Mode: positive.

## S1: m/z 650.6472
strong (>30%): 632.636 [C42H82NO2+ (loss of H2O)] 264.268 [C18H34N+]
medium (5-30%): 650.647 [C42H84NO3+ (precursor)] 614.625 [C42H80NO+ (loss of 2 H2O)] 282.279 [C18H36NO+]
weak (<5%): 252.268 [C17H34N+]
Annotation: Head-group and chain ions give ceramide: Cer 18:1;O2/24:0, C42H83NO3, [M+H]+. Double-bond positions are not determined. RT = 9.0 min

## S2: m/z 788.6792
strong (>30%): 788.677 [C49H90NO6+ (precursor)]
medium (5-30%): 184.073 491.412 [C31H55O4+] 601.522 [C39H69O4+ (loss of C10H21NO2)] 489.395 [C31H53O4+] 493.426 [C31H57O4+] 771.654 [C49H87O6+ (loss of NH3)]
weak (<5%): 573.490 [C37H65O4+] 599.507 [C39H67O4+ (loss of C10H23NO2)] 515.411 [C33H55O4+]
Annotation: The ion is best explained as C49H90NO6+. RT = 9.5 min

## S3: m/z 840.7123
strong (>30%): 840.710 [C53H94NO6+ (precursor)]
medium (5-30%): 519.442 [C33H59O4+] 521.458 [C33H61O4+] 823.681 [C53H91O6+ (loss of NH3)] 543.441 [C35H59O4+]
weak (<5%): 623.504 [C41H67O4+] 545.458 [C35H61O4+] 573.489 [C37H65O4+] 547.473 [C35H63O4+] 599.504 [C39H67O4+]
Annotation: Level 3: TG 50:6 | C53H90O6 | [M+NH4]+. Only the total of carbons and double bonds is known. RT = 9.6 min

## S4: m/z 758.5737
strong (>30%): 758.573 [C42H81NO8P+ (precursor)]
medium (5-30%): 184.073 [C5H15NO4P+]
Annotation: PC 34:2, C42H80NO8P, [M+H]+; phosphatidylcholine by its class-specific fragments. RT = 9.6 min

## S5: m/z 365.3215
strong (>30%): 365.322 [C27H41+ (precursor)]
medium (5-30%): 157.101 [C12H13+] 211.147 [C16H19+ (loss of C11H22)]
weak (<5%): 183.116 [C14H15+ (loss of C13H26)] 197.131 [C15H17+ (loss of C12H24)] 203.051 81.070 [C6H9+] 253.196 [C19H25+ (loss of C8H16)] 225.162 [C17H21+ (loss of C10H20)] 155.084
Annotation: The ion is C27H41+. Likely class: Steroids and steroid derivatives. RT = 9.6 min

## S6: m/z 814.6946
strong (>30%): 814.693 [C51H92NO6+ (precursor)]
medium (5-30%): 519.442 [C33H59O4+] 517.426 [C33H57O4+] 597.489 [C39H65O4+] 797.668 [C51H89O6+ (loss of NH3)]
weak (<5%): 521.457 [C33H61O4+] 184.073 599.503 [C39H67O4+] 543.441 [C35H59O4+] 493.425 [C31H57O4+]
Annotation: [M+NH4]+ of TG 48:5, C51H88O6 (rule-based lipid annotation). RT = 9.5 min

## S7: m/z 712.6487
strong (>30%): 712.646 [C43H86NO6+ (precursor)] 439.378 [C27H51O4+] 495.441 [C31H59O4+] 467.409 [C29H55O4+]
medium (5-30%): 523.472 [C33H63O4+ (loss of C10H23NO2)] 551.503 [C35H67O4+ (loss of C8H19NO2)] 411.346 [C25H47O4+]
Annotation: Level 3: TG 40:0 | C43H82O6 | [M+NH4]+. RT = 9.5 min

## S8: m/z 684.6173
strong (>30%): 684.614 [C41H82NO6+ (precursor)] 411.346 [C25H47O4+] 467.410 [C29H55O4+] 439.378 [C27H51O4+]
medium (5-30%): 495.440 [C31H59O4+ (loss of C10H23NO2)] 523.472 [C33H63O4+ (loss of C8H19NO2)] 551.503 [C35H67O4+ (loss of C6H15NO2)] 383.316 [C23H43O4+]
Annotation: [M+NH4]+ of TG 38:0, C41H78O6 (rule-based lipid annotation). Sum composition; the individual chains are not resolved. RT = 9.1 min

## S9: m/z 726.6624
strong (>30%): 726.661 [C44H88NO6+ (precursor)] 453.396 [C28H53O4+]
medium (5-30%): 481.422 [C30H57O4+] 537.486 [C34H65O4+ (loss of C10H23NO2)] 467.410 [C29H55O4+] 509.459 [C32H61O4+] 551.503 [C35H67O4+ (loss of C9H21NO2)] 439.379 [C27H51O4+] 425.359 [C26H49O4+] 565.518 [C36H69O4+ (loss of C8H19NO2)]
Annotation: Level 3: TG 41:0 | C44H84O6 | [M+NH4]+. Sum composition; the individual chains are not resolved. RT = 9.7 min

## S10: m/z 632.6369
strong (>30%): 632.635 [C42H82NO2+ (precursor)] 264.268 [C18H34N+]
medium (5-30%): 614.624 [C42H80NO+ (loss of H2O)] 282.279 [C18H36NO+] 252.267 [C17H34N+]
weak (<5%): 602.622 [C41H80NO+ (loss of CH2O)]
Annotation: The ion is C42H82NO2+. Likely class: Sphingolipids. RT = 9.0 min

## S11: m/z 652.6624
strong (>30%): 652.662 [C42H86NO3+ (precursor)] 634.651 [C42H84NO2+ (loss of H2O)]
medium (5-30%): 284.294 [C18H38NO+]
weak (<5%): 368.389 [C24H50NO+] 616.639 [C42H82NO+ (loss of 2 H2O)] 266.283 [C18H36N+] 302.306 [C18H40NO2+]
Annotation: C42H85NO3, seen as [M+H]+: Cer 42:0;O2. Only the total of carbons and double bonds is known. Class: ceramide. RT = 9.1 min

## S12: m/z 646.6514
strong (>30%): 646.652 [C43H84NO2+ (precursor)] 278.284 [C19H36N+]
medium (5-30%): 264.268 [C18H34N+] 628.641 [C43H82NO+ (loss of H2O)] 296.294 [C19H38NO+]
weak (<5%): 266.284 [C18H36N+] 370.356 616.642 [C42H82NO+ (loss of CH2O)] 282.279 [C18H36NO+] 292.299 [C20H38N+]
Annotation: ceramide; Cer 43:1;O2; C43H85NO3; [M+H-H2O]+. Only the total of carbons and double bonds is known. RT = 9.1 min

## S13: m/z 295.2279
strong (>30%): 277.216 [C18H29O2+ (loss of H2O)] 179.142 [C12H19O+ (loss of C6H12O2)]
medium (5-30%): 295.227 [C18H31O3+ (precursor)] 151.111 [C10H15O+ (loss of C8H16O2)] 135.117 [C10H15+ (loss of C8H16O3)] 93.070 [C7H9+] 161.132 [C12H17+ (loss of C6H14O3)]
weak (<5%): 79.055 [C6H7+] 259.206 [C18H27O+ (loss of 2 H2O)] 121.101 [C9H13+ (loss of C9H18O3)]
Annotation: Likely formula C18H30O3 ([M+H]+, ion C18H31O3+). RT = 9.5 min

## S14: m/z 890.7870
strong (>30%): 855.747 [C55H99O6+ (loss of H2O + NH3)] 890.782 [C55H104NO7+ (precursor)]
medium (5-30%): 577.520 [C37H69O4+] 599.505 573.489 [C37H65O4+] 261.222 [C18H29O+] 837.738 [C55H97O5+ (loss of 2 H2O + NH3)]
weak (<5%): 617.508 591.495 [C37H67O5+] 873.749 [C55H101O7+ (loss of NH3)]
Annotation: Likely formula C55H100O7 ([M+NH4]+, ion C55H104NO7+). RT = 9.3 min

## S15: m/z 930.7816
strong (>30%): 930.776 [C57H104NO8+ (precursor)]
medium (5-30%): 631.494 [C39H67O6+] 603.535 [C39H71O4+]
weak (<5%): 913.752 [C57H101O8+ (loss of NH3)] 577.519 [C37H69O4+] 293.210 [C18H29O3+] 919.738 895.739 [C57H99O7+ (loss of H2O + NH3)] 629.478 [C39H65O6+] 184.072
Annotation: Best ion formula, uncertain: C57H104NO8+. RT = 9.0 min

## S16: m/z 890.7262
strong (>30%): 617.515 [C39H69O5+] 591.500 [C37H67O5+] 577.520 [C37H69O4+] 873.755
medium (5-30%): 603.536 [C39H71O4+] 593.517 [C37H69O5+] 571.471 [C37H63O4+] 595.473 [C39H63O4+] 575.504 [C37H67O4+] 597.487 [C39H65O4+]
Annotation: Best ion formula, uncertain: C57H96NO6+. RT = 9.5 min

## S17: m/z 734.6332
strong (>30%): 734.631 [C45H84NO6+ (precursor)]
medium (5-30%): 437.363 [C27H49O4+] 439.378 [C27H51O4+] 435.347 [C27H47O4+] 601.520 [C39H69O4+ (loss of C6H15NO2)] 461.362 [C29H49O4+] 717.606 [C45H81O6+ (loss of NH3)] 517.427 [C33H57O4+] 575.504 [C37H67O4+ (loss of C8H17NO2)] 184.072
Annotation: [M+NH4]+ of TG 42:3, C45H80O6 (rule-based lipid annotation). Only the total of carbons and double bonds is known. RT = 9.0 min

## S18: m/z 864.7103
strong (>30%): 864.713 [C55H94NO6+ (precursor)] 591.500 [C37H67O5+] 565.484 [C35H65O5+] 577.522
medium (5-30%): 847.741 551.505 [C35H67O4+] 543.446 519.441 [C33H59O4+] 847.686 [C55H91O6+ (loss of NH3)] 549.493
Annotation: The ion is C55H94NO6+. Likely class: Glycerolipids. RT = 9.6 min

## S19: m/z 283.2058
strong (>30%): 283.205 [C18H28NaO+ (precursor)] 265.194
medium (5-30%): 199.149 [C15H19+ (loss of C3H9NaO)] 102.968 145.099 163.025 114.959 171.023 129.071 [C10H9+ (loss of C8H19NaO)] 181.098
Annotation: The ion is C18H28NaO+. This ion alone may not settle the call. RT = 9.0 min

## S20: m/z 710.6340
strong (>30%): 710.631 [C43H84NO6+ (precursor)] 437.363 [C27H49O4+] 411.347 [C25H47O4+]
medium (5-30%): 577.519 [C37H69O4+ (loss of C6H15NO2)] 465.393 [C29H53O4+] 549.489 [C35H65O4+ (loss of C8H19NO2)] 493.424 [C31H57O4+] 439.378 [C27H51O4+] 640.630 521.457 [C33H61O4+ (loss of C10H23NO2)]
Annotation: [M+NH4]+ of TG 40:1, C43H80O6 (rule-based lipid annotation). Sum composition; the individual chains are not resolved. RT = 9.2 min

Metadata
Run type: pooled QC
Title: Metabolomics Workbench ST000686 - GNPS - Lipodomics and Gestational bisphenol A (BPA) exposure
